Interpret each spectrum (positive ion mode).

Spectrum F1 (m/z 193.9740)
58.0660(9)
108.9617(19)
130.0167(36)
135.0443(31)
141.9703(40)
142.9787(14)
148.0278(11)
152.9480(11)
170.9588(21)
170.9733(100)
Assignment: Unassigned. Retention time: 15.3 min.

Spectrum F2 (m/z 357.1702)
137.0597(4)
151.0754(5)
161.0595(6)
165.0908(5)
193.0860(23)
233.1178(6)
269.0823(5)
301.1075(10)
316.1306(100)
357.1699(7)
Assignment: The ion is C21H25O5+. Estimated probability 1.00. Retention time: 15.3 min.
Annotated peaks: 151.0754 C9H11O2+; 161.0595 C10H9O2+; 165.0908 C10H13O2+; 193.0860 C11H13O3+; 233.1178 C14H17O3+; 269.0823 C16H13O4+; 301.1075 C17H17O5+; 316.1306 C18H20O5+•; 357.1699 C21H25O5+ precursor

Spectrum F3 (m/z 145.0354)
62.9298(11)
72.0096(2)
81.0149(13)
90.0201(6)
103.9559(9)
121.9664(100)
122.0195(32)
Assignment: Not annotated. Retention time: 15.4 min.

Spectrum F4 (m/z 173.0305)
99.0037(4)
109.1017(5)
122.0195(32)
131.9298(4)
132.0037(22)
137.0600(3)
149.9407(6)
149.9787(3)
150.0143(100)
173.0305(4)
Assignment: Not annotated. Retention time: 15.4 min.

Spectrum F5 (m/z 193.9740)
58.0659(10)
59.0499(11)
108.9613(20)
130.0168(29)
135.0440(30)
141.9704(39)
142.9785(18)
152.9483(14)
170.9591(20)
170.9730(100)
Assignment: No annotation. Retention time: 15.4 min.

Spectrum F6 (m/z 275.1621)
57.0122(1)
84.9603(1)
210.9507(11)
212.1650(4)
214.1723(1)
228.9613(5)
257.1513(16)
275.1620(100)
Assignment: No annotation. Retention time: 15.5 min.

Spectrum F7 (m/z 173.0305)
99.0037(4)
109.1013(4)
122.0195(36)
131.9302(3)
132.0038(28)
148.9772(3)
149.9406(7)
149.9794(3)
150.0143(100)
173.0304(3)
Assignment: Unassigned. Retention time: 15.6 min.

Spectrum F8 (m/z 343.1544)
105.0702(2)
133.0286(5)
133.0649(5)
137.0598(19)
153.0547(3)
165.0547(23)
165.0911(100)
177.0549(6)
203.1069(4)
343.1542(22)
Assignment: The ion is C20H23O5+. Estimated probability 0.99. Retention time: 15.9 min.
Annotated peaks: 133.0286 C8H5O2+; 133.0649 C9H9O+; 137.0598 C8H9O2+; 165.0547 C9H9O3+; 165.0911 C10H13O2+; 177.0549 C10H9O3+; 203.1069 C13H15O2+; 343.1542 C20H23O5+ precursor

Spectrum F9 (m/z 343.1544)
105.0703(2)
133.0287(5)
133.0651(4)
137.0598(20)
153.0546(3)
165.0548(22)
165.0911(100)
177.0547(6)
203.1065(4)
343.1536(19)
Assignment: The ion is C20H23O5+. Estimated probability 0.99. Retention time: 16.0 min.
Annotated peaks: 133.0287 C8H5O2+; 137.0598 C8H9O2+; 165.0548 C9H9O3+; 165.0911 C10H13O2+; 177.0547 C10H9O3+; 203.1065 C13H15O2+; 343.1536 C20H23O5+ precursor

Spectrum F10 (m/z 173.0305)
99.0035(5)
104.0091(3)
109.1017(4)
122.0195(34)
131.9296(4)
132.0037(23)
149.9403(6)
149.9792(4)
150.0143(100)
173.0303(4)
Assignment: No annotation. Retention time: 16.0 min.

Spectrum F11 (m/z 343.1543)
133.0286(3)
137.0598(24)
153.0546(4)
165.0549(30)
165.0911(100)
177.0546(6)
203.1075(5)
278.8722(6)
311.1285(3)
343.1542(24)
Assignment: The ion is C20H23O5+. Estimated probability 0.99. Retention time: 16.1 min.
Annotated peaks: 137.0598 C8H9O2+; 165.0549 C9H9O3+; 165.0911 C10H13O2+; 177.0546 C10H9O3+; 203.1075 C13H15O2+; 343.1542 C20H23O5+ precursor

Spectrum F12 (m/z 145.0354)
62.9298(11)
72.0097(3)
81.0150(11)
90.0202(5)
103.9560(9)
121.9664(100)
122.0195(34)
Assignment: No annotation. Retention time: 16.1 min.

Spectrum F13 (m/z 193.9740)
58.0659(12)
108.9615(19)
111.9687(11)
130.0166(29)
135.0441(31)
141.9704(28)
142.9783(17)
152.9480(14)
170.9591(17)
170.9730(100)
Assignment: No annotation. Retention time: 16.1 min.

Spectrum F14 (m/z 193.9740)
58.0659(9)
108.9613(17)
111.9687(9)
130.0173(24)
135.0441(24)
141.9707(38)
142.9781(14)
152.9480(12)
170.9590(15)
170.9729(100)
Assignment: Not annotated. Retention time: 16.2 min.

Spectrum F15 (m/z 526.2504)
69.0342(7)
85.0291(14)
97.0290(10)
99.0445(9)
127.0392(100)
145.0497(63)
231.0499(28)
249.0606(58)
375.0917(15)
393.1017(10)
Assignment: Ion C22H40NO13+, likely [M+NH4]+ of C22H36O13; structure open. Estimated probability 0.97. Retention time: 16.3 min.
Annotated peaks: 69.0342 C4H5O+; 85.0291 C4H5O2+; 97.0290 C5H5O2+; 99.0445 C5H7O2+; 127.0392 C6H7O3+; 145.0497 C6H9O4+; 231.0499 C9H11O7+; 249.0606 C9H13O8+

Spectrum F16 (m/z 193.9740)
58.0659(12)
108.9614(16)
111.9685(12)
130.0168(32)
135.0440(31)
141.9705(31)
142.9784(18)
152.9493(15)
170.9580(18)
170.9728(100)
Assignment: Unassigned. Retention time: 16.4 min.

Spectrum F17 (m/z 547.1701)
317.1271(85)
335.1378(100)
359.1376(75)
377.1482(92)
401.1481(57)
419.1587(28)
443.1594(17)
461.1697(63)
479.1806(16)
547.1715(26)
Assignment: Unassigned. Retention time: 16.6 min.

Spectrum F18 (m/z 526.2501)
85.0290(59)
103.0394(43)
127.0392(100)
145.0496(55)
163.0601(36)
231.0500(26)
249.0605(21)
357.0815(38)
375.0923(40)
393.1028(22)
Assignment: Ion C22H40NO13+, likely [M+NH4]+ of C22H36O13; structure open. Estimated probability 0.97. Retention time: 16.6 min.
Annotated peaks: 85.0290 C4H5O2+; 103.0394 C4H7O3+; 127.0392 C6H7O3+; 145.0496 C6H9O4+; 163.0601 C6H11O5+; 231.0500 C9H11O7+; 249.0605 C9H13O8+

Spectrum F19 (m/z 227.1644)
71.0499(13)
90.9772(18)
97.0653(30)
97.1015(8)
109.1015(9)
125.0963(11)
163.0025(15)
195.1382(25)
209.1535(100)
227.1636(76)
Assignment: The ion is C13H23O3+. Estimated probability 0.99. Retention time: 16.7 min.
Annotated peaks: 71.0499 C4H7O+; 97.0653 C6H9O+; 97.1015 C7H13+; 109.1015 C8H13+; 125.0963 C8H13O+; 195.1382 C12H19O2+; 209.1535 C13H21O2+; 227.1636 C13H23O3+ precursor

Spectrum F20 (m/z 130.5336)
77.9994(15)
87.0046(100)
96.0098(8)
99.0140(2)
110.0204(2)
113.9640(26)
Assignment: Not annotated. Retention time: 16.8 min.

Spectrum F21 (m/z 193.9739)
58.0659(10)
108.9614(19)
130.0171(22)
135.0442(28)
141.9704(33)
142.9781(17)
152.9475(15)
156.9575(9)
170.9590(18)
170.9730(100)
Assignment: Not annotated. Retention time: 16.8 min.

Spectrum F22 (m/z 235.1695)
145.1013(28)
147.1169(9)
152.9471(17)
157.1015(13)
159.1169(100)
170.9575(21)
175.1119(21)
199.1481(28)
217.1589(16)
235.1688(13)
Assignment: The ion is C15H23O2+. Likely class: Prenol lipids. Estimated probability 0.99. Retention time: 16.8 min.
Annotated peaks: 145.1013 C11H13+; 147.1169 C11H15+; 157.1015 C12H13+; 159.1169 C12H15+; 175.1119 C12H15O+; 199.1481 C15H19+; 217.1589 C15H21O+; 235.1688 C15H23O2+ precursor

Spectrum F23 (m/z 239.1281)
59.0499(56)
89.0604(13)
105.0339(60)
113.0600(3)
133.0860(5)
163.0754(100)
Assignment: Ion C13H19O4+, likely [M+H]+ of C13H18O4; structure open. Estimated probability 0.98. Retention time: 16.9 min.
Possible structures for C13H18O4 [M+H]+ (probability): 2-[2-(2-methoxyethoxy)ethoxy]-1-phenylethanone, COCCOCCOCC(=O)c1ccccc1 (0.14); 1-(2-hydroxypropoxy)propan-2-yl benzoate, CC(O)COCC(C)OC(=O)c1ccccc1 (0.09); not listed (0.77)
Annotated peaks: 59.0499 C3H7O+; 89.0604 C4H9O2+; 105.0339 C7H5O+; 133.0860 C6H13O3+; 163.0754 C10H11O2+

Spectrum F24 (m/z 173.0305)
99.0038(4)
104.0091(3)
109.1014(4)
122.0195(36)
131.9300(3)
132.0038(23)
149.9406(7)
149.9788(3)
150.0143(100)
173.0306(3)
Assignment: Unknown. Retention time: 17.0 min.

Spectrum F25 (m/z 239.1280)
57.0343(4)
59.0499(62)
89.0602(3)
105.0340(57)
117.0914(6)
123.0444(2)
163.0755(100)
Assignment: Ion C13H19O4+, likely [M+H]+ of C13H18O4; structure open. Estimated probability 0.98. Retention time: 17.1 min.
Possible structures for C13H18O4 [M+H]+ (probability): 2-[2-(2-methoxyethoxy)ethoxy]-1-phenylethanone, COCCOCCOCC(=O)c1ccccc1 (0.14); 1-(2-hydroxypropoxy)propan-2-yl benzoate, CC(O)COCC(C)OC(=O)c1ccccc1 (0.09); not listed (0.77)
Annotated peaks: 59.0499 C3H7O+; 105.0340 C7H5O+; 117.0914 C6H13O2+; 163.0755 C10H11O2+

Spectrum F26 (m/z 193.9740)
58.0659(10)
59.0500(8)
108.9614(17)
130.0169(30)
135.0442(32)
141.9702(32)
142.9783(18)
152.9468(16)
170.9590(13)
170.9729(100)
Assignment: Not annotated. Retention time: 17.1 min.

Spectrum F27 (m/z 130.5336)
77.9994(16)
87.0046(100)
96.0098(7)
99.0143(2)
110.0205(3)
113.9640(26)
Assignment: Unassigned. Retention time: 17.1 min.

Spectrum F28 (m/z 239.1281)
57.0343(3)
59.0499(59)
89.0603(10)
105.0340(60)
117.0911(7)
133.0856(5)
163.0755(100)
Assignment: Ion C13H19O4+, likely [M+H]+ of C13H18O4; structure open. Estimated probability 0.98. Retention time: 17.2 min.
Possible structures for C13H18O4 [M+H]+ (probability): 2-[2-(2-methoxyethoxy)ethoxy]-1-phenylethanone, COCCOCCOCC(=O)c1ccccc1 (0.14); 1-(2-hydroxypropoxy)propan-2-yl benzoate, CC(O)COCC(C)OC(=O)c1ccccc1 (0.09); not listed (0.77)
Annotated peaks: 59.0499 C3H7O+; 89.0603 C4H9O2+; 105.0340 C7H5O+; 117.0911 C6H13O2+; 133.0856 C6H13O3+; 163.0755 C10H11O2+

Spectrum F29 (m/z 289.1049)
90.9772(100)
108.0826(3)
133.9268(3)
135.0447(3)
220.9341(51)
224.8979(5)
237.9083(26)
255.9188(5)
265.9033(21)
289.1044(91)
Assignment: Unknown. Retention time: 17.2 min.

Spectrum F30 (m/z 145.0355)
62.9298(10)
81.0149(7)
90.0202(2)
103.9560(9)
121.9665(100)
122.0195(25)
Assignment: Unassigned. Retention time: 17.3 min.

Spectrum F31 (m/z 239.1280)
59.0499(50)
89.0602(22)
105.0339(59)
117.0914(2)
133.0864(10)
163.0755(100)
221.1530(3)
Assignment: Ion C13H19O4+, likely [M+H]+ of C13H18O4; structure open. Estimated probability 0.97. Retention time: 17.4 min.
Possible structures for C13H18O4 [M+H]+ (probability): 2-[2-(2-methoxyethoxy)ethoxy]-1-phenylethanone, COCCOCCOCC(=O)c1ccccc1 (0.14); 1-(2-hydroxypropoxy)propan-2-yl benzoate, CC(O)COCC(C)OC(=O)c1ccccc1 (0.09); not listed (0.77)
Annotated peaks: 59.0499 C3H7O+; 89.0602 C4H9O2+; 105.0339 C7H5O+; 133.0864 C6H13O3+; 163.0755 C10H11O2+

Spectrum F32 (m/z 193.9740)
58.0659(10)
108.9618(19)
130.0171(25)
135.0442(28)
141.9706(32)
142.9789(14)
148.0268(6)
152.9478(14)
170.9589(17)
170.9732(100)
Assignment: No confident match or formula. Retention time: 17.5 min.

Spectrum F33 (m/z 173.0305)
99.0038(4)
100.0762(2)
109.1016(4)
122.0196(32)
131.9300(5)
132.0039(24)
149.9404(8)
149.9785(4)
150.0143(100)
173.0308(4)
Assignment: Unknown. Retention time: 17.6 min.

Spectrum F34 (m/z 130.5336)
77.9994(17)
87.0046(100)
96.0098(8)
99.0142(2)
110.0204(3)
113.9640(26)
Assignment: No confident match or formula. Retention time: 17.6 min.

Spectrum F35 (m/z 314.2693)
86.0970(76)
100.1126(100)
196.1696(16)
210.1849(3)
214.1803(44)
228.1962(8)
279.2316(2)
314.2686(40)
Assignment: The ion is C18H36NO3+. Estimated probability 1.00. Retention time: 17.8 min.
Annotated peaks: 86.0970 C5H12N+; 100.1126 C6H14N+; 196.1696 C12H22NO+; 214.1803 C12H24NO2+; 228.1962 C13H26NO2+; 314.2686 C18H36NO3+ precursor

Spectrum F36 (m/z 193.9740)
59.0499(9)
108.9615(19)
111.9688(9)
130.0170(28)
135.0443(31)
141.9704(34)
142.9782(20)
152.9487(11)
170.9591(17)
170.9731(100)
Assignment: Unknown. Retention time: 17.8 min.

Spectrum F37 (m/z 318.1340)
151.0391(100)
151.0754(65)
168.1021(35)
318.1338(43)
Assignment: Ion C17H20NO5+, likely [M+H]+ of C17H19NO5; structure open. Likely class: Phenols. Estimated probability 0.99. Retention time: 17.9 min.
Annotated peaks: 151.0391 C8H7O3+; 151.0754 C9H11O2+; 168.1021 C9H14NO2+; 318.1338 C17H20NO5+ precursor

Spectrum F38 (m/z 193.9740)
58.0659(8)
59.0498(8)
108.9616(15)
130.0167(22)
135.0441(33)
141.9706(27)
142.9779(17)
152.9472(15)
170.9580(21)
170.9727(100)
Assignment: No annotation. Retention time: 17.9 min.

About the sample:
Source: Piper nigrum
MS platform: Q Exactive
Material: leaf
Title: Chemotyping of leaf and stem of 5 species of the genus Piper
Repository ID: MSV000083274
